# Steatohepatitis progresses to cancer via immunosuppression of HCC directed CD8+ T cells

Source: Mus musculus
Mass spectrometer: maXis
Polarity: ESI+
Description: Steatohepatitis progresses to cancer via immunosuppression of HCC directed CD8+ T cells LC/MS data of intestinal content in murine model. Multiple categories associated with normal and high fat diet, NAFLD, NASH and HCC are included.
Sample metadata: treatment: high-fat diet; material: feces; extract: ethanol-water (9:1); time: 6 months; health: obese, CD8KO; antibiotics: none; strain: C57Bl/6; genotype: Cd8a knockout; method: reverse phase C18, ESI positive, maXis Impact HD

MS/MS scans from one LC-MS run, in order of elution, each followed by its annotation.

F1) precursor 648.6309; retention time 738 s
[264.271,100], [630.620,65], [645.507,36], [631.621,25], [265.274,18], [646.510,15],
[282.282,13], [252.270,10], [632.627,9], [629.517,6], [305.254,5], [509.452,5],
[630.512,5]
[M+H]+ of Cer 18:1;O2/24:1, C42H81NO3 (rule-based lipid annotation).
Assigned peaks: 252.270 = C17H34N+; 264.271 = C18H34N+; 282.282 = C18H36NO+; 630.620 = C42H80NO2+ (loss of H2O)

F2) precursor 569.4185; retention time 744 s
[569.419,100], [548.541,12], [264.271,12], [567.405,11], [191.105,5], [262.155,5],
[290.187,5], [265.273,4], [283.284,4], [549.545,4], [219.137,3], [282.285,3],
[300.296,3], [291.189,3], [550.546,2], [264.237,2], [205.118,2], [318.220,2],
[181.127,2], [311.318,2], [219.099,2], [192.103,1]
No confident match or formula.

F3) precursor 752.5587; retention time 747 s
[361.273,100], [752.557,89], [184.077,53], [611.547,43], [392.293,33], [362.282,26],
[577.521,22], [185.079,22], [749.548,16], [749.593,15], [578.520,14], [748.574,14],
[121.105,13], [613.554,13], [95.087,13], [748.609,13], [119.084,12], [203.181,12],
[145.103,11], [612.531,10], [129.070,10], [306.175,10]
The ion is C43H79NO7P+. Likely class: Glycerophospholipids. Confidence 0.95.
Assigned peaks: 95.087 = C7H11+; 129.070 = C10H9+; 145.103 = C11H13+; 184.077 = C12H10NO+; 203.181 = C15H23+; 361.273 = C23H37O3+; 362.282 = C19H41NO3P+; 392.293 = C20H43NO4P+; 577.521 = C37H69O4+; 578.520 = C36H68NO4+; 611.547 = C41H71O3+; 752.557 = precursor

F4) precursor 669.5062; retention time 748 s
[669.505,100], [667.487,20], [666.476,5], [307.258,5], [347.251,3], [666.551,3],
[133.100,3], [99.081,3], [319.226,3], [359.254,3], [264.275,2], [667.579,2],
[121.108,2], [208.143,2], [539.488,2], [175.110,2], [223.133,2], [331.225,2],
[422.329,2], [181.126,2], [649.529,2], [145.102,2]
No annotation.

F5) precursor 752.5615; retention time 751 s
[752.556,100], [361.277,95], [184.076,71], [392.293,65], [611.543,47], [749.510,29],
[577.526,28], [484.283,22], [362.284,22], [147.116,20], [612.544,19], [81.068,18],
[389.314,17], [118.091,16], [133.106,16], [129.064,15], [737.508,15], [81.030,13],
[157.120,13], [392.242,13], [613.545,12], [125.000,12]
The ion is C43H79NO7P+. Confidence 0.96.
Assigned peaks: 125.000 = C2H6O4P+; 147.116 = C11H15+; 361.277 = C23H37O3+; 392.293 = C20H43NO4P+; 484.283 = C25H43NO6P+; 577.526 = C37H69O4+; 611.543 = C41H71O3+; 752.556 = precursor

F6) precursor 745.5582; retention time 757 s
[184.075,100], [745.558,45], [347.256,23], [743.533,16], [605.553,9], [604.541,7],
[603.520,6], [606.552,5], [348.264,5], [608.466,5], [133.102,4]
Unassigned.

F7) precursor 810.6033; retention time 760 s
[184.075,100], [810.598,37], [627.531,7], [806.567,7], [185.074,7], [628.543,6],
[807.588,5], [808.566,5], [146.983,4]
Lipid PC 38:4 (C46H84NO8P, [M+H]+); chains and positions are not fixed. Confidence 0.93.

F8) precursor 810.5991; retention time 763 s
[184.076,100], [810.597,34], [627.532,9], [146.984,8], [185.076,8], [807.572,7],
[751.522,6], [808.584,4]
Lipid PC 38:4 (C46H84NO8P, [M+H]+); chains and positions are not fixed. Confidence 0.91.
Assigned peaks: 146.984 = C4H4O4P+; 810.597 = precursor

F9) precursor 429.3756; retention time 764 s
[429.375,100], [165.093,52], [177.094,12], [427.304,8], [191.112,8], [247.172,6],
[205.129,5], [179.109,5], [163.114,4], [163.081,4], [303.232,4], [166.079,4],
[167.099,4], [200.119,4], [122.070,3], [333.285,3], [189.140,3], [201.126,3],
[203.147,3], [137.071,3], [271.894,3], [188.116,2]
The ion is C29H49O2+. Confidence 0.92.
Assigned peaks: 163.114 = C11H15O+; 165.093 = C10H13O2+; 177.094 = C11H13O2+; 179.109 = C11H15O2+; 247.172 = C16H23O2+; 303.232 = C20H31O2+; 429.375 = precursor

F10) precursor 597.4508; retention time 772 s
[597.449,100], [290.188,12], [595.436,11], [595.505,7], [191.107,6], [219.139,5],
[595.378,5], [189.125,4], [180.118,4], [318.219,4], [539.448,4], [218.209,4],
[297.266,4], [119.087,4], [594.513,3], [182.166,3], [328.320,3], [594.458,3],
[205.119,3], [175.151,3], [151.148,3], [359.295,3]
No annotation.

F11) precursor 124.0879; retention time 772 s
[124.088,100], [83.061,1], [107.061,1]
The ion is C6H10N3+. Confidence 1.00.
Assigned peaks: 83.061 = C4H7N2+ (loss of C2H3N); 107.061 = C6H7N2+ (loss of NH3); 124.088 = precursor

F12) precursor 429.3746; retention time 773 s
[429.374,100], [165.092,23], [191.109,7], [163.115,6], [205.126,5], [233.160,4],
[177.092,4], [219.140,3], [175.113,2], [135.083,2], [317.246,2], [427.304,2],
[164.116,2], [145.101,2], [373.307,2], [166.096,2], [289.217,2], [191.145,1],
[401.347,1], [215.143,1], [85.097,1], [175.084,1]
The ion is C29H49O2+. Confidence 0.98.
Assigned peaks: 145.101 = C11H13+; 165.092 = C10H13O2+; 175.113 = C12H15O+; 177.092 = C11H13O2+; 191.109 = C12H15O2+; 191.145 = C13H19O+; 215.143 = C15H19O+; 219.140 = C14H19O2+; 289.217 = C19H29O2+; 317.246 = C21H33O2+; 401.347 = C27H45O2+ (loss of C2H4); 429.374 = precursor

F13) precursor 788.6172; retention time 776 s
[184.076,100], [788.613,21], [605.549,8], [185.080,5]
Lipid: PC 36:1 (C44H86NO8P, [M+H]+).

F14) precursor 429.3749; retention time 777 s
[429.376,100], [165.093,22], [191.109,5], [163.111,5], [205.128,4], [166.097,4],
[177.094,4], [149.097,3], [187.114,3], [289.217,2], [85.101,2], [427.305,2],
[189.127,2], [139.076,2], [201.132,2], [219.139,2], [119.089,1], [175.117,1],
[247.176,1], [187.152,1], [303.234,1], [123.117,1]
The ion is C29H49O2+. Confidence 0.98.
Assigned peaks: 85.101 = C6H13+; 123.117 = C9H15+; 139.076 = C8H11O2+; 149.097 = C10H13O+; 163.111 = C11H15O+; 165.093 = C10H13O2+; 187.114 = C13H15O+; 189.127 = C13H17O+; 191.109 = C12H15O2+; 219.139 = C14H19O2+; 289.217 = C19H29O2+; 303.234 = C20H31O2+; 429.376 = precursor
Candidates for C29H48O2 [M+H]+, with the chance of each: Cc1c(C)c2c(c(C)c1O)CCC(C)(C=CCC(C)CCCC(C)CCCC(C)C)O2: 26%; none of these: 74%

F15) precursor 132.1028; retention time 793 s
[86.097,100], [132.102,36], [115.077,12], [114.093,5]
Likely formula C6H13NO2 ([M+H]+, ion C6H14NO2+). Confidence 0.98.
Assigned peaks: 86.097 = C5H12N+ (loss of CH2O2); 114.093 = C6H12NO+ (loss of H2O); 115.077 = C6H11O2+ (loss of NH3); 132.102 = precursor
Candidates for C6H13NO2 [M+H]+, with the chance of each: Leucine, CC(C)CC(N)C(=O)O: 34%; Isoleucine, CCC(C)C(N)C(=O)O: 4%; none of these: 62%

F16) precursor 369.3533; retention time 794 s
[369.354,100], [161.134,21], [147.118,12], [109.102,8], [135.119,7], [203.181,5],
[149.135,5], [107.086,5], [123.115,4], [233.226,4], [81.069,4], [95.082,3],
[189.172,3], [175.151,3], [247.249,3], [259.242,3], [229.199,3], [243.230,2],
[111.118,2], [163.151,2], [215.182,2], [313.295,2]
The ion is C27H45+. Likely class: Steroids and steroid derivatives. Confidence 0.99.
Assigned peaks: 107.086 = C8H11+; 109.102 = C8H13+; 111.118 = C8H15+; 147.118 = C11H15+; 149.135 = C11H17+; 161.134 = C12H17+; 203.181 = C15H23+; 215.182 = C16H23+; 233.226 = C17H29+; 259.242 = C19H31+; 369.354 = precursor

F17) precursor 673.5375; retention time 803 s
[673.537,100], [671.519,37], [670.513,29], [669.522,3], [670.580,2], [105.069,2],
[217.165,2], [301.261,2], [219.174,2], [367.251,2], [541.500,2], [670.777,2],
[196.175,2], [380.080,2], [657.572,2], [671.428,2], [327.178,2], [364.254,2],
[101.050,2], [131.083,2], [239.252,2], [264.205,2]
Unassigned.

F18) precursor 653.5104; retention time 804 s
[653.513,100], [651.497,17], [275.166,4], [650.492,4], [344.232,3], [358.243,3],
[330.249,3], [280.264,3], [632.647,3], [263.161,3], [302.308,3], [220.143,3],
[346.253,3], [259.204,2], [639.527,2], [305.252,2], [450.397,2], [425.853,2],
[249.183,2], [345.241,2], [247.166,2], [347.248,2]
No confident match or formula.

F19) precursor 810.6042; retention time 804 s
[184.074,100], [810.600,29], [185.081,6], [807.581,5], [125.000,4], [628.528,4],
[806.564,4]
Likely formula C46H84NO8P ([M+H]+, ion C46H85NO8P+). Likely class: Glycerophospholipids. Confidence 0.93.
Assigned peaks: 125.000 = C2H6O4P+; 184.074 = C5H15NO4P+; 810.600 = precursor

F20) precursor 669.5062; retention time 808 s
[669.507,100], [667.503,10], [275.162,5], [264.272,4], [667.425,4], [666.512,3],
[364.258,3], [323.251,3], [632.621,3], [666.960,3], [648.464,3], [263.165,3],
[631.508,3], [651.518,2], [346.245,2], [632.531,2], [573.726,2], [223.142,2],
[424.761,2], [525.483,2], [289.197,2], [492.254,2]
No annotation.

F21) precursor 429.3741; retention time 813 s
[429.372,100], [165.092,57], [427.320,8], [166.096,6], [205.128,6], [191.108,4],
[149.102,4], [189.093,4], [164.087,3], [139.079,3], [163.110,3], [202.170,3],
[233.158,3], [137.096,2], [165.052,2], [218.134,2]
The ion is C29H49O2+. Confidence 0.98.
Assigned peaks: 137.096 = C9H13O+; 165.092 = C10H13O2+; 189.093 = C12H13O2+; 191.108 = C12H15O2+; 429.372 = precursor

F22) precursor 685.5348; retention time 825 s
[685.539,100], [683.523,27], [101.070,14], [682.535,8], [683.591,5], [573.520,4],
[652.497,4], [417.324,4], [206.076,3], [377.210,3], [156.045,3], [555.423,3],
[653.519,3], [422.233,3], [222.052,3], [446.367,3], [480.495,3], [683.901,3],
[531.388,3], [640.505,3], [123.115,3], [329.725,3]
Not annotated.

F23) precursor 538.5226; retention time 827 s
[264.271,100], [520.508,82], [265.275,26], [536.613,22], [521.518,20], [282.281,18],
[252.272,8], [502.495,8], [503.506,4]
Lipid: Cer 18:1;O2/16:0 (C34H67NO3, [M+H]+).
Assigned peaks: 252.272 = C17H34N+; 264.271 = C18H34N+; 282.281 = C18H36NO+; 520.508 = C34H66NO2+ (loss of H2O)

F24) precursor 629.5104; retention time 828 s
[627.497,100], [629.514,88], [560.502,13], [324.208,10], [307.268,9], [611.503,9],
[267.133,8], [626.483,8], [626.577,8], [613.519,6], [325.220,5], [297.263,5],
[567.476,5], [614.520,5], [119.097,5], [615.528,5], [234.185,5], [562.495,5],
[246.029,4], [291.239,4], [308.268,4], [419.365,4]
Not annotated.

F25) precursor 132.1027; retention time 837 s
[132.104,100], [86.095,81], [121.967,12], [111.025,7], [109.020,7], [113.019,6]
Likely formula C6H13NO2 ([M+H]+, ion C6H14NO2+). Likely class: Carboxylic acids and derivatives. Confidence 0.96.
Assigned peaks: 86.095 = C5H12N+ (loss of CH2O2); 132.104 = precursor
Candidates for C6H13NO2 [M+H]+, with the chance of each: Isoleucine, CCC(C)C(N)C(=O)O: 30%; Leucine, CC(C)CC(N)C(=O)O: 5%; none of these: 65%
